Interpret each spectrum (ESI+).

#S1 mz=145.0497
m/z:53.040; relInt:0.13; ion:C4H5+ | m/z:55.019; relInt:0.08; ion:C3H3O+ |
m/z:57.034; relInt:0.07; ion:C3H5O+ | m/z:69.034; relInt:0.06; ion:C4H5O+ |
m/z:71.050; relInt:0.45; ion:C4H7O+ | m/z:75.027; relInt:0.18 |
m/z:81.034; relInt:0.13; ion:C5H5O+ | m/z:85.029; relInt:0.22; ion:C4H5O2+ |
m/z:93.037; relInt:0.39 | m/z:99.045; relInt:1.00; ion:C5H7O2+ |
m/z:110.002; relInt:0.05 | m/z:116.967; relInt:0.06 |
m/z:127.039; relInt:0.24; ion:C6H7O3+ | m/z:145.049; relInt:0.29; ion:C6H9O4+ (precursor)
Interpretation: Ion formula C6H9O4+; adduct and structure open. RT = 123 s

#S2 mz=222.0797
m/z:53.925; relInt:0.02 | m/z:57.034; relInt:0.05; ion:C3H5O+ |
m/z:61.012; relInt:0.04 | m/z:85.029; relInt:0.71; ion:C4H5O2+ |
m/z:99.045; relInt:0.13; ion:C5H7O2+ | m/z:127.039; relInt:0.05; ion:C6H7O3+ |
m/z:145.050; relInt:1.00; ion:C6H9O4+ | m/z:177.076; relInt:0.03 |
m/z:205.053; relInt:0.29; ion:C8H13O4S+ | m/z:222.079; relInt:0.06; ion:C8H16NO4S+ (precursor)
Interpretation: Ion formula C8H16NO4S+; adduct and structure open. RT = 172 s

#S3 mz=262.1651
m/z:59.050; relInt:0.13; ion:C3H7O+ | m/z:60.082; relInt:0.15; ion:C3H10N+ |
m/z:85.029; relInt:1.00; ion:C4H5O2+ | m/z:145.050; relInt:0.11; ion:C6H9O4+ |
m/z:185.080; relInt:0.02 | m/z:262.165; relInt:0.50; ion:C12H24NO5+ (precursor)
Interpretation: Lipid: CAR 5:0;O (C12H23NO5, [M+H]+). Only the carbons, unsaturation and extra oxygens of the chain are known. RT = 186 s

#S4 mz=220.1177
m/z:57.071; relInt:0.08; ion:C4H9+ | m/z:59.050; relInt:0.07; ion:C3H7O+ |
m/z:69.070; relInt:0.05; ion:C5H9+ | m/z:70.029; relInt:0.06; ion:C3H4NO+ |
m/z:72.045; relInt:0.14; ion:C3H6NO+ | m/z:85.065; relInt:0.09; ion:C5H9O+ |
m/z:90.055; relInt:1.00; ion:C3H8NO2+ | m/z:98.024; relInt:0.09; ion:C4H4NO2+ |
m/z:103.076; relInt:0.07; ion:C5H11O2+ | m/z:116.034; relInt:0.11; ion:C4H6NO3+ |
m/z:124.076; relInt:0.11; ion:C7H10NO+ | m/z:184.097; relInt:0.14; ion:C9H14NO3+ |
m/z:202.107; relInt:0.22; ion:C9H16NO4+ | m/z:220.117; relInt:0.35; ion:C9H18NO5+ (precursor)
Interpretation: Putatively pantothenic acid (C9H17NO5, [M+H]+): OC(=O)CCNC(=O)C(O)C(C)(C)CO. RT = 266 s

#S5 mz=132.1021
m/z:56.050; relInt:0.04 | m/z:69.071; relInt:0.10; ion:C5H9+ |
m/z:74.061; relInt:0.03 | m/z:86.061; relInt:0.04; ion:C4H8NO+ |
m/z:86.097; relInt:1.00; ion:C5H12N+ | m/z:104.052; relInt:0.03 |
m/z:104.058; relInt:0.16 | m/z:132.102; relInt:0.05; ion:C6H14NO2+ (precursor)
Interpretation: Ion C6H14NO2+, likely [M+H]+ of C6H13NO2; structure open. Likely class: Carboxylic acids and derivatives. RT = 219 s.
Possible structures for C6H13NO2 [M+H]+ (probability): Isoleucine, CCC(C)C(N)C(=O)O: 0.31; Leucine, CC(C)CC(N)C(=O)O: 0.05; not listed: 0.64

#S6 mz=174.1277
m/z:57.070; relInt:0.04; ion:C4H9+ | m/z:67.055; relInt:0.04; ion:C5H7+ |
m/z:86.061; relInt:0.06 | m/z:110.105; relInt:0.06 |
m/z:118.065; relInt:0.10; ion:C8H8N+ | m/z:128.019; relInt:0.06 |
m/z:128.107; relInt:0.07 | m/z:132.081; relInt:0.23; ion:C9H10N+ |
m/z:133.008; relInt:0.06 | m/z:144.081; relInt:0.06; ion:C10H10N+ |
m/z:145.089; relInt:0.06; ion:C10H11N+• | m/z:156.065; relInt:0.04 |
m/z:159.104; relInt:0.05; ion:C11H13N+• | m/z:174.128; relInt:1.00; ion:C12H16N+ (precursor)
Interpretation: Ion C12H16N+, likely [M+H]+ of C12H15N; structure open. RT = 143 s.
Possible structures for C12H15N [M+H]+ (probability): 2,2,4-Trimethyl-1,2-dihydroquinoline, CC1=CC(C)(C)Nc2ccccc21: 0.34; CC1Cc2cccc3c2N1C(C)C3: 0.04; not listed: 0.62

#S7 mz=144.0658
m/z:53.040; relInt:0.05; ion:C4H5+ | m/z:55.019; relInt:0.12; ion:C3H3O+ |
m/z:55.055; relInt:0.15; ion:C4H7+ | m/z:56.050; relInt:0.16; ion:C3H6N+ |
m/z:70.066; relInt:0.10; ion:C4H8N+ | m/z:71.050; relInt:0.05; ion:C4H7O+ |
m/z:74.024; relInt:0.16; ion:C2H4NO2+ | m/z:81.071; relInt:0.17 |
m/z:93.037; relInt:0.05 | m/z:98.061; relInt:1.00; ion:C5H8NO+ |
m/z:98.097; relInt:0.49 | m/z:99.045; relInt:0.12; ion:C5H7O2+ |
m/z:114.056; relInt:0.06; ion:C5H8NO2+ | m/z:144.066; relInt:0.43; ion:C6H10NO3+ (precursor)
Interpretation: Ion formula C6H10NO3+; adduct and structure open. RT = 180 s.
Possible structures (probability): O=C1CCCC(C(=O)O)N1 as [M+H]+: 0.12; Aminoadipate, NC(CCCC(=O)O)C(=O)O as [M+H-H2O]+: 0.10; 2-amino-4-oxohex-5-enoic acid, C=CC(=O)CC(N)C(=O)O as [M+H]+: 0.05; not listed: 0.73

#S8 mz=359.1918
m/z:68.050; relInt:0.10; ion:C4H6N+ | m/z:70.066; relInt:0.02 |
m/z:86.060; relInt:0.95; ion:C4H8NO+ | m/z:86.097; relInt:0.24; ion:C5H12N+ |
m/z:143.117; relInt:0.11; ion:C7H15N2O+ | m/z:189.087; relInt:1.00; ion:C7H13N2O4+ |
m/z:359.194; relInt:0.03; ion:C15H27N4O6+ (precursor)
Interpretation: Ion C15H27N4O6+, likely [M+H]+ of C15H26N4O6; structure open. RT = 262 s.
Possible structures for C15H26N4O6 [M+H]+ (probability): CC(C)CC(NC(=O)CN)C(=O)N1CC(O)CC1C(=O)NCC(=O)O (in silico): 0.10; CCC(C)C(NC(=O)CN)C(=O)N1CC(O)CC1C(=O)NCC(=O)O (in silico): 0.04; not listed: 0.86

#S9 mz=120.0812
m/z:53.000; relInt:0.02 | m/z:56.050; relInt:0.04; ion:C3H6N+ |
m/z:60.987; relInt:0.02 | m/z:61.040; relInt:0.04 |
m/z:74.061; relInt:0.03 | m/z:78.998; relInt:0.05 |
m/z:88.954; relInt:0.02 | m/z:91.055; relInt:0.05; ion:C7H7+ |
m/z:93.070; relInt:0.10; ion:C7H9+ | m/z:97.008; relInt:0.14 |
m/z:103.055; relInt:0.29; ion:C8H7+ | m/z:120.081; relInt:1.00; ion:C8H10N+ (precursor)
Interpretation: Ion formula C8H10N+; adduct and structure open. RT = 216 s

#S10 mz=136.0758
m/z:55.935; relInt:0.29 | m/z:72.938; relInt:0.15 |
m/z:90.948; relInt:0.17 | m/z:91.055; relInt:0.67; ion:C7H7+ |
m/z:94.065; relInt:0.39; ion:C6H8N+ | m/z:118.065; relInt:1.00; ion:C8H8N+ |
m/z:136.076; relInt:0.87; ion:C8H10NO+ (precursor)
Interpretation: Ion formula C8H10NO+; adduct and structure open. May be an in-source fragment. RT = 205 s

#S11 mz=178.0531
m/z:58.066; relInt:0.03 | m/z:73.029; relInt:0.12; ion:C3H5O2+ |
m/z:75.027; relInt:0.26; ion:C3H7S+ | m/z:76.040; relInt:0.05; ion:C2H6NO2+ |
m/z:77.006; relInt:0.03 | m/z:84.045; relInt:0.06; ion:C4H6NO+ |
m/z:88.040; relInt:0.05; ion:C3H6NO2+ | m/z:90.038; relInt:0.35; ion:C3H8NS+ |
m/z:91.055; relInt:0.03 | m/z:119.016; relInt:1.00; ion:C4H7O2S+ |
m/z:119.049; relInt:0.03 | m/z:130.050; relInt:0.06; ion:C5H8NO3+ |
m/z:132.048; relInt:0.05; ion:C5H10NOS+ | m/z:136.043; relInt:0.16; ion:C4H10NO2S+
Interpretation: Ion C6H12NO3S+, likely [M+H]+ of C6H11NO3S; structure open. Likely class: Carboxylic acids and derivatives. RT = 259 s.
Possible structures for C6H11NO3S [M+H]+ (probability): N-Acetyl-S-methyl-cysteine, CSCC(NC(C)=O)C(=O)O: 0.38; not listed: 0.62

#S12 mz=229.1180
m/z:55.055; relInt:0.03 | m/z:57.071; relInt:0.03 |
m/z:69.071; relInt:0.03 | m/z:70.066; relInt:1.00; ion:C4H8N+ |
m/z:71.050; relInt:0.03 | m/z:86.060; relInt:0.16; ion:C4H8NO+ |
m/z:86.097; relInt:0.21; ion:C5H12N+ | m/z:99.907; relInt:0.03 |
m/z:109.101; relInt:0.03 | m/z:114.055; relInt:0.19; ion:C5H8NO2+ |
m/z:116.071; relInt:0.39; ion:C5H10NO2+ | m/z:184.096; relInt:0.46; ion:C9H14NO3+ |
m/z:212.091; relInt:0.96; ion:C10H14NO4+ | m/z:229.117; relInt:0.04; ion:C10H17N2O4+ (precursor)
Interpretation: Ion C10H17N2O4+, likely [M+H]+ of C10H16N2O4; structure open. RT = 268 s.
Possible structures for C10H16N2O4 [M+H]+ (probability): CC(CC(N)=O)C(=O)N1CCCC1C(=O)O: 0.43; Hydroxyprolyl-Proline, O=C(O)C1CCCN1C(=O)C1CC(O)CN1: 0.06; NC(=O)CCCC(=O)N1CCCC1C(=O)O (in silico): 0.04; 1-[(2S)-2-acetamidopropanoyl]pyrrolidine-2-carboxylic acid, CC(=O)NC(C)C(=O)N1CCCC1C(=O)O: 0.03; not listed: 0.44

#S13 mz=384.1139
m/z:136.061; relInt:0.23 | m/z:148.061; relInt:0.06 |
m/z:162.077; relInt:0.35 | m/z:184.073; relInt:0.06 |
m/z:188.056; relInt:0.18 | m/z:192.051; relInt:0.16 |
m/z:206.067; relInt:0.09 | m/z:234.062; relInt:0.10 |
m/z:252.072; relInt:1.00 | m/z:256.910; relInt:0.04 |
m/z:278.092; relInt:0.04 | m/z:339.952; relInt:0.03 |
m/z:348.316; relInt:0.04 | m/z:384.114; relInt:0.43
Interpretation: S-N6-succinyladenosine, C14H17N5O8, [M+H]+, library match (level 2). SMILES O=C(O)CC(Nc1ncnc2c1ncn2C1OC(CO)C(O)C1O)C(=O)O. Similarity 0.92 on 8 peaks. RT = 266 s

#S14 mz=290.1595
m/z:55.055; relInt:0.11; ion:C4H7+ | m/z:60.081; relInt:0.33; ion:C3H10N+ |
m/z:68.994; relInt:0.06 | m/z:72.081; relInt:0.06 |
m/z:83.050; relInt:0.10; ion:C5H7O+ | m/z:85.029; relInt:1.00; ion:C4H5O2+ |
m/z:101.060; relInt:0.13; ion:C5H9O2+ | m/z:111.044; relInt:0.39; ion:C6H7O2+ |
m/z:129.055; relInt:0.11; ion:C6H9O3+ | m/z:144.102; relInt:0.06; ion:C7H14NO2+ |
m/z:181.097; relInt:0.11 | m/z:213.076; relInt:0.10; ion:C10H13O5+ |
m/z:231.086; relInt:0.09; ion:C10H15O6+ | m/z:290.159; relInt:0.89; ion:C13H24NO6+ (precursor)
Interpretation: CAR 6:1;O2, C13H23NO6, [M+H]+ (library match). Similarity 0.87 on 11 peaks. RT = 261 s

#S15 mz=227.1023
m/z:55.055; relInt:0.06 | m/z:56.050; relInt:0.06; ion:C3H6N+ |
m/z:69.070; relInt:0.07 | m/z:70.066; relInt:0.76; ion:C4H8N+ pyrrolinium (proline/pyrrolidine immonium) |
m/z:81.070; relInt:0.07 | m/z:84.045; relInt:0.99; ion:C4H6NO+ |
m/z:93.037; relInt:0.06 | m/z:93.070; relInt:0.07 |
m/z:95.049; relInt:0.05 | m/z:116.071; relInt:1.00; ion:C5H10NO2+ |
m/z:163.086; relInt:0.06 | m/z:181.097; relInt:0.15; ion:C9H13N2O2+ |
m/z:209.092; relInt:0.09; ion:C10H13N2O3+ | m/z:227.102; relInt:0.52; ion:C10H15N2O4+ (precursor)
Interpretation: C10H14N2O4, seen as [M+H]+. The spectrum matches PyroGlu-Pro, O=C1CCC(C(=O)N2CCCC2C(=O)O)N1 (MSI level 2). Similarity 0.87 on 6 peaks. RT = 265 s

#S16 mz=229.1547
m/z:55.019; relInt:0.02; ion:C3H3O+ | m/z:55.055; relInt:0.03; ion:C4H7+ |
m/z:57.071; relInt:0.04; ion:C4H9+ | m/z:58.066; relInt:0.09; ion:C3H8N+ |
m/z:59.074; relInt:0.03 | m/z:60.082; relInt:0.14; ion:C3H10N+ |
m/z:70.066; relInt:0.37; ion:C4H8N+ | m/z:81.070; relInt:0.04; ion:C6H9+ |
m/z:95.086; relInt:0.05; ion:C7H11+ | m/z:109.102; relInt:0.03; ion:C8H13+ |
m/z:114.056; relInt:0.04; ion:C5H8NO2+ | m/z:142.086; relInt:0.21; ion:C7H12NO2+ |
m/z:215.238; relInt:0.02 | m/z:229.155; relInt:1.00; ion:C11H21N2O3+ (precursor)
Interpretation: Ion formula C11H21N2O3+; adduct and structure open. RT = 174 s.
Possible structures for C11H20N2O3 [M]+ (probability): Tmap, CC(C(=O)N1CCCC1C(=O)[O-])[N+](C)(C)C: 0.30; not listed: 0.70

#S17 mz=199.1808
m/z:55.055; relInt:0.23; ion:C4H7+ | m/z:57.071; relInt:0.15; ion:C4H9+ |
m/z:58.066; relInt:0.27; ion:C3H8N+ | m/z:67.055; relInt:0.17; ion:C5H7+ |
m/z:69.071; relInt:0.18; ion:C5H9+ | m/z:74.097; relInt:1.00; ion:C4H12N+ |
m/z:81.071; relInt:0.19; ion:C6H9+ | m/z:84.081; relInt:0.24; ion:C5H10N+ |
m/z:93.071; relInt:0.18; ion:C7H9+ | m/z:100.076; relInt:0.21; ion:C5H10NO+ |
m/z:123.117; relInt:0.20; ion:C9H15+ | m/z:125.003; relInt:0.19 |
m/z:126.092; relInt:0.29; ion:C7H12NO+ | m/z:199.181; relInt:0.61; ion:C11H23N2O+ (precursor)
Interpretation: Ion formula C11H23N2O+; adduct and structure open. RT = 165 s

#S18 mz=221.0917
m/z:57.071; relInt:0.03 | m/z:68.983; relInt:0.03 |
m/z:82.029; relInt:0.02 | m/z:94.065; relInt:0.03 |
m/z:95.061; relInt:0.05; ion:C5H7N2+ | m/z:96.064; relInt:0.03 |
m/z:130.065; relInt:0.31; ion:C9H8N+ | m/z:132.044; relInt:0.23; ion:C8H6NO+ |
m/z:157.076; relInt:0.14; ion:C10H9N2+ | m/z:158.060; relInt:0.52; ion:C10H8NO+ |
m/z:175.086; relInt:1.00; ion:C10H11N2O+ | m/z:177.121; relInt:0.04 |
m/z:204.065; relInt:0.03 | m/z:221.092; relInt:0.40; ion:C11H13N2O3+ (precursor)
Interpretation: Ion C11H13N2O3+, likely [M+H]+ of C11H12N2O3; structure open. Likely class: Indoles and derivatives. RT = 254 s.
Possible structures for C11H12N2O3 [M+H]+ (probability): Oxindolylalanine, NC(CC1C(=O)Nc2ccccc21)C(=O)O: 0.44; O=C(O)C1CC2c3ccccc3NOC2N1: 0.04; 2-(3-amino-2-oxo-3,4-dihydro-1H-quinolin-4-yl)acetic acid, NC1C(=O)Nc2ccccc2C1CC(=O)O: 0.04; O=C(O)C1CC2(O)c3ccccc3NC2N1: 0.03; not listed: 0.45

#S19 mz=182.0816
m/z:55.935; relInt:0.14 | m/z:56.943; relInt:0.07 |
m/z:72.938; relInt:0.18 | m/z:90.948; relInt:0.12 |
m/z:91.055; relInt:0.21; ion:C7H7+ benzyl/tropylium | m/z:113.964; relInt:0.30 |
m/z:119.050; relInt:0.22; ion:C8H7O+ | m/z:123.045; relInt:0.35; ion:C7H7O2+ |
m/z:131.975; relInt:0.11 | m/z:136.076; relInt:1.00; ion:C8H10NO+ tyrosine immonium |
m/z:141.959; relInt:0.10 | m/z:147.044; relInt:0.16; ion:C9H7O2+ |
m/z:163.941; relInt:0.10 | m/z:165.055; relInt:0.37; ion:C9H9O3+
Interpretation: C9H11NO3, seen as [M+H]+; assigned to Tyrosine, NC(Cc1ccc(O)cc1)C(=O)O. Likely class: Carboxylic acids and derivatives. RT = 133 s.
Possible structures for C9H11NO3 [M+H]+ (probability): Tyrosine, NC(Cc1ccc(O)cc1)C(=O)O: 0.91; not listed: 0.09

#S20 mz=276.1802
m/z:50.024; relInt:0.03 | m/z:53.072; relInt:0.04 |
m/z:60.081; relInt:0.16; ion:C3H10N+ | m/z:69.070; relInt:0.09; ion:C5H9+ |
m/z:85.029; relInt:1.00; ion:C4H5O2+ | m/z:93.037; relInt:0.04 |
m/z:115.076; relInt:0.05; ion:C6H11O2+ | m/z:145.049; relInt:0.05; ion:C6H9O4+ |
m/z:191.906; relInt:0.03 | m/z:234.952; relInt:0.06 |
m/z:276.180; relInt:0.45; ion:C13H26NO5+ (precursor)
Interpretation: CAR 6:0;O, C13H25NO5, [M+H]+; acylcarnitine by its class-specific fragments. Only the carbons, unsaturation and extra oxygens of the chain are known. RT = 273 s

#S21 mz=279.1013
m/z:56.050; relInt:0.89; ion:C3H6N+ | m/z:57.071; relInt:0.11 |
m/z:61.011; relInt:0.33; ion:C2H5S+ | m/z:84.045; relInt:0.93; ion:C4H6NO+ |
m/z:87.027; relInt:0.06; ion:C4H7S+ | m/z:102.056; relInt:0.12; ion:C4H8NO2+ |
m/z:104.053; relInt:0.75; ion:C4H10NS+ | m/z:130.050; relInt:0.15; ion:C5H8NO3+ |
m/z:133.032; relInt:0.55; ion:C5H9O2S+ | m/z:149.024; relInt:0.32 |
m/z:150.059; relInt:1.00; ion:C5H12NO2S+ | m/z:168.066; relInt:0.06; ion:C8H10NO3+ |
m/z:216.069; relInt:0.06; ion:C9H14NO3S+ | m/z:279.101; relInt:0.33; ion:C10H19N2O5S+ (precursor)
Interpretation: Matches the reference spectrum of gamma-Glutamylmethionine. Formula C10H18N2O5S, ion [M+H]+, structure CSCCC(NC(=O)CCC(N)C(=O)O)C(=O)O. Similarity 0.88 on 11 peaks. RT = 241 s

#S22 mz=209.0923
m/z:74.024; relInt:0.24; ion:C2H4NO2+ | m/z:94.066; relInt:1.00; ion:C6H8N+ |
m/z:99.008; relInt:0.13; ion:C4H3O3+ | m/z:104.050; relInt:0.07; ion:C7H6N+ |
m/z:118.065; relInt:0.21; ion:C8H8N+ | m/z:120.045; relInt:0.27; ion:C7H6NO+ |
m/z:132.045; relInt:0.09; ion:C8H6NO+ | m/z:136.076; relInt:0.37; ion:C8H10NO+ |
m/z:146.060; relInt:0.63; ion:C9H8NO+ | m/z:150.055; relInt:0.17; ion:C8H8NO2+ |
m/z:163.087; relInt:0.08; ion:C9H11N2O+ | m/z:174.055; relInt:0.27; ion:C10H8NO2+ |
m/z:192.066; relInt:0.55; ion:C10H10NO3+ | m/z:209.093; relInt:0.06; ion:C10H13N2O3+ (precursor)
Interpretation: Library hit: Kynurenine; C10H12N2O3; [M+H]+; Nc1ccccc1C(=O)CC(N)C(=O)O. RT = 202 s

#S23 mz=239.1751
m/z:57.071; relInt:0.05; ion:C4H9+ | m/z:58.066; relInt:0.04; ion:C3H8N+ |
m/z:67.055; relInt:0.06; ion:C5H7+ | m/z:69.071; relInt:0.02 |
m/z:81.070; relInt:0.15; ion:C6H9+ | m/z:84.081; relInt:0.02 |
m/z:89.060; relInt:0.02 | m/z:95.086; relInt:0.05; ion:C7H11+ |
m/z:114.030; relInt:0.02 | m/z:123.117; relInt:0.62; ion:C9H15+ |
m/z:166.086; relInt:0.36; ion:C9H12NO2+ | m/z:196.112; relInt:0.08 |
m/z:212.107; relInt:0.03 | m/z:239.175; relInt:1.00; ion:C13H23N2O2+ (precursor)
Interpretation: Ion C13H23N2O2+, likely [M+H]+ of C13H22N2O2; structure open. RT = 258 s.
Possible structures for C13H22N2O2 [M+H]+ (probability): 1-(2,2,6,6-tetramethylpiperidin-4-yl)pyrrolidine-2,5-dione, CC1(C)CC(N2C(=O)CCC2=O)CC(C)(C)N1: 0.49; 1-(2,2,6,6-tetramethylpiperidin-4-yl)pyrrolidine-2,4-dione, CC1(C)CC(N2CC(=O)CC2=O)CC(C)(C)N1: 0.12; 3-(2,2,6,6-tetramethylpiperidin-4-yl)pyrrolidine-2,5-dione, CC1(C)CC(C2CC(=O)NC2=O)CC(C)(C)N1: 0.04; not listed: 0.35

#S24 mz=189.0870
m/z:55.055; relInt:0.05; ion:C4H7+ | m/z:56.050; relInt:0.63; ion:C3H6N+ |
m/z:56.966; relInt:0.04 | m/z:58.066; relInt:0.16; ion:C3H8N+ |
m/z:70.066; relInt:0.04; ion:C4H8N+ | m/z:74.061; relInt:0.03 |
m/z:84.960; relInt:0.03 | m/z:97.102; relInt:0.03 |
m/z:102.055; relInt:1.00; ion:C4H8NO2+ | m/z:114.055; relInt:0.04 |
m/z:116.071; relInt:0.03 | m/z:142.982; relInt:0.02 |
m/z:143.082; relInt:0.04; ion:C6H11N2O2+ | m/z:189.087; relInt:0.20; ion:C7H13N2O4+ (precursor)
Interpretation: Ion formula C7H13N2O4+; adduct and structure open. May be an in-source fragment. RT = 119 s

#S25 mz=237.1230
m/z:55.055; relInt:0.06; ion:C4H7+ | m/z:56.050; relInt:0.05; ion:C3H6N+ |
m/z:58.066; relInt:0.10; ion:C3H8N+ | m/z:67.055; relInt:0.07; ion:C5H7+ |
m/z:82.066; relInt:0.09; ion:C5H8N+ | m/z:84.081; relInt:0.24; ion:C5H10N+ |
m/z:94.065; relInt:0.16; ion:C6H8N+ | m/z:96.081; relInt:0.06; ion:C6H10N+ |
m/z:148.112; relInt:1.00; ion:C10H14N+ | m/z:158.096; relInt:0.13; ion:C11H12N+ |
m/z:175.123; relInt:0.89; ion:C11H15N2+ | m/z:176.106; relInt:0.07; ion:C11H14NO+ |
m/z:219.113; relInt:0.06; ion:C12H15N2O2+ | m/z:237.123; relInt:0.06; ion:C12H17N2O3+ (precursor)
Interpretation: Ion formula C12H17N2O3+; adduct and structure open. RT = 270 s

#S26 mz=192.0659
m/z:71.014; relInt:0.03 | m/z:94.066; relInt:0.42; ion:C6H8N+ |
m/z:99.008; relInt:0.17; ion:C4H3O3+ | m/z:104.050; relInt:0.17; ion:C7H6N+ |
m/z:118.066; relInt:0.04 | m/z:120.045; relInt:0.05; ion:C7H6NO+ |
m/z:132.045; relInt:0.17; ion:C8H6NO+ | m/z:134.828; relInt:0.03 |
m/z:136.076; relInt:0.03 | m/z:146.060; relInt:1.00; ion:C9H8NO+ |
m/z:150.055; relInt:0.21; ion:C8H8NO2+ | m/z:174.055; relInt:0.31; ion:C10H8NO2+ |
m/z:192.066; relInt:0.11; ion:C10H10NO3+ (precursor)
Interpretation: Ion formula C10H10NO3+; adduct and structure open. RT = 204 s

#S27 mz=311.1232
m/z:84.045; relInt:0.78; ion:C4H6NO+ | m/z:91.055; relInt:0.12; ion:C7H7+ benzyl/tropylium |
m/z:95.050; relInt:0.06; ion:C6H7O+ | m/z:119.049; relInt:0.27; ion:C8H7O+ |
m/z:123.044; relInt:0.47; ion:C7H7O2+ | m/z:130.050; relInt:0.13; ion:C5H8NO3+ |
m/z:136.076; relInt:1.00; ion:C8H10NO+ tyrosine immonium | m/z:147.044; relInt:0.20; ion:C9H7O2+ |
m/z:165.054; relInt:0.72; ion:C9H9O3+ | m/z:182.081; relInt:0.79; ion:C9H12NO3+ |
m/z:202.086; relInt:0.14; ion:C12H12NO2+ | m/z:248.091; relInt:0.07; ion:C13H14NO4+ |
m/z:294.097; relInt:0.07; ion:C14H16NO6+ | m/z:311.123; relInt:0.52; ion:C14H19N2O6+ (precursor)
Interpretation: Neutral formula C14H18N2O6 ([M+H]+); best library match Glutamyltyrosine, SMILES NC(CCC(O)=NC(Cc1ccc(O)cc1)C(=O)O)C(=O)O. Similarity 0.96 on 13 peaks. RT = 262 s

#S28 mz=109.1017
m/z:53.040; relInt:0.37; ion:C4H5+ | m/z:59.967; relInt:0.06 |
m/z:65.961; relInt:0.05 | m/z:67.055; relInt:1.00; ion:C5H7+ |
m/z:79.055; relInt:0.13; ion:C6H7+ | m/z:81.034; relInt:0.36 |
m/z:81.070; relInt:0.29; ion:C6H9+ | m/z:82.066; relInt:0.21 |
m/z:90.075; relInt:0.06 | m/z:109.102; relInt:0.46; ion:C8H13+ (precursor)
Interpretation: Ion formula C8H13+; adduct and structure open. RT = 139 s

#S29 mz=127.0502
m/z:53.039; relInt:0.01 | m/z:54.035; relInt:0.03; ion:C3H4N+ |
m/z:55.019; relInt:0.01 | m/z:56.050; relInt:0.04; ion:C3H6N+ |
m/z:71.050; relInt:0.02 | m/z:81.034; relInt:0.01 |
m/z:81.045; relInt:0.01; ion:C4H5N2+ | m/z:81.070; relInt:0.02 |
m/z:82.029; relInt:0.03; ion:C4H4NO+ | m/z:84.045; relInt:0.11; ion:C4H6NO+ |
m/z:109.028; relInt:0.01 | m/z:109.040; relInt:0.08; ion:C5H5N2O+ |
m/z:110.024; relInt:0.29; ion:C5H4NO2+ | m/z:127.050; relInt:1.00; ion:C5H7N2O2+ (precursor)
Interpretation: Thymine, C5H6N2O2, [M+H]+, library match (level 2). SMILES Cc1cnc(O)nc1O. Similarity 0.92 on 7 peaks. RT = 257 s

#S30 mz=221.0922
m/z:55.055; relInt:0.06; ion:C4H7+ | m/z:57.071; relInt:0.15; ion:C4H9+ |
m/z:82.029; relInt:0.04; ion:C4H4NO+ | m/z:83.086; relInt:0.05 |
m/z:94.066; relInt:0.05; ion:C6H8N+ | m/z:111.081; relInt:0.05; ion:C7H11O+ |
m/z:130.065; relInt:0.62; ion:C9H8N+ | m/z:132.044; relInt:0.27; ion:C8H6NO+ |
m/z:157.076; relInt:0.58; ion:C10H9N2+ | m/z:158.060; relInt:0.69; ion:C10H8NO+ |
m/z:161.096; relInt:0.04 | m/z:175.087; relInt:1.00; ion:C10H11N2O+ |
m/z:203.081; relInt:0.53; ion:C11H11N2O2+ | m/z:221.092; relInt:0.15; ion:C11H13N2O3+ (precursor)
Interpretation: Ion C11H13N2O3+, likely [M+H]+ of C11H12N2O3; structure open. RT = 147 s.
Possible structures for C11H12N2O3 [M+H]+ (probability): Oxindolylalanine, NC(CC1C(=O)Nc2ccccc21)C(=O)O: 0.37; O=C(O)C1CC2c3ccccc3NOC2N1: 0.04; 2-(3-amino-2-oxo-3,4-dihydro-1H-quinolin-4-yl)acetic acid, NC1C(=O)Nc2ccccc2C1CC(=O)O: 0.04; O=C(O)C1CC2(O)c3ccccc3NC2N1: 0.03; not listed: 0.52

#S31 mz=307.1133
m/z:56.050; relInt:0.24; ion:C3H6N+ | m/z:59.050; relInt:0.31; ion:C3H7O+ |
m/z:60.045; relInt:0.13; ion:C2H6NO+ | m/z:74.061; relInt:0.29; ion:C3H8NO+ |
m/z:86.061; relInt:0.63; ion:C4H8NO+ | m/z:88.040; relInt:0.32; ion:C3H6NO2+ |
m/z:102.055; relInt:0.33; ion:C4H8NO2+ | m/z:114.055; relInt:0.37; ion:C5H8NO2+ |
m/z:128.071; relInt:0.14; ion:C6H10NO2+ | m/z:132.066; relInt:0.74; ion:C5H10NO3+ |
m/z:146.081; relInt:0.31; ion:C6H12NO3+ | m/z:160.060; relInt:1.00; ion:C6H10NO4+ |
m/z:174.076; relInt:0.91; ion:C7H12NO4+ | m/z:307.114; relInt:0.81; ion:C11H19N2O8+ (precursor)
Interpretation: Ion C11H19N2O8+, likely [M+H]+ of C11H18N2O8; structure open. RT = 115 s.
Possible structures for C11H18N2O8 [M+H]+ (probability): CC(C(=O)O)N(CCN(CC(=O)O)CC(=O)O)CC(=O)O: 0.14; COC(=O)CN(CCN(CC(=O)O)CC(=O)O)CC(=O)O (in silico): 0.04; CC(CN(CC(=O)O)CC(=O)O)N(CC(=O)O)CC(=O)O: 0.03; not listed: 0.79

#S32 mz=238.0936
m/z:124.051; relInt:0.05; ion:C5H6N3O+ | m/z:147.066; relInt:0.04; ion:C7H7N4+ |
m/z:165.064; relInt:0.03 | m/z:177.064; relInt:0.14; ion:C7H7N5O+• |
m/z:177.078; relInt:0.03 | m/z:178.072; relInt:0.26; ion:C7H8N5O+ |
m/z:185.046; relInt:0.03; ion:C9H5N4O+ | m/z:192.088; relInt:0.14; ion:C8H10N5O+ |
m/z:193.059; relInt:0.06; ion:C7H7N5O2+• | m/z:193.073; relInt:0.03 |
m/z:194.067; relInt:0.25; ion:C7H8N5O2+ | m/z:202.073; relInt:0.06; ion:C9H8N5O+ |
m/z:220.083; relInt:0.44; ion:C9H10N5O2+ | m/z:238.093; relInt:1.00; ion:C9H12N5O3+ (precursor)
Interpretation: Neutral formula C9H11N5O3 ([M+H]+); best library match Biopterin, SMILES CC(O)C(O)c1cnc2[nH]c(N)nc(=O)c2n1. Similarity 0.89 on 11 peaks. RT = 122 s

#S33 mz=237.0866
m/z:74.024; relInt:0.13; ion:C2H4NO2+ | m/z:94.065; relInt:0.64; ion:C6H8N+ |
m/z:99.008; relInt:0.16; ion:C4H3O3+ | m/z:118.065; relInt:0.40; ion:C8H8N+ |
m/z:120.044; relInt:0.14; ion:C7H6NO+ | m/z:136.075; relInt:0.92; ion:C8H10NO+ |
m/z:146.060; relInt:1.00; ion:C9H8NO+ | m/z:150.055; relInt:0.28; ion:C8H8NO2+ |
m/z:164.070; relInt:0.16; ion:C9H10NO2+ | m/z:174.055; relInt:0.74; ion:C10H8NO2+ |
m/z:192.065; relInt:0.75; ion:C10H10NO3+ | m/z:202.049; relInt:0.32; ion:C11H8NO3+ |
m/z:220.060; relInt:0.44; ion:C11H10NO4+ | m/z:237.086; relInt:0.19; ion:C11H13N2O4+ (precursor)
Interpretation: [M+H]+, C11H12N2O4, NC(CC(=O)c1ccccc1NC=O)C(=O)O, Formylkynurenine [level 2]. RT = 256 s

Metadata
Organism or sample type: Mus musculus domesticus
MS platform: Q Exactive
Study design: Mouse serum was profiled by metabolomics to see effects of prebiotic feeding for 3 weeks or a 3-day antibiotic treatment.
Run details: material: serum
Dataset: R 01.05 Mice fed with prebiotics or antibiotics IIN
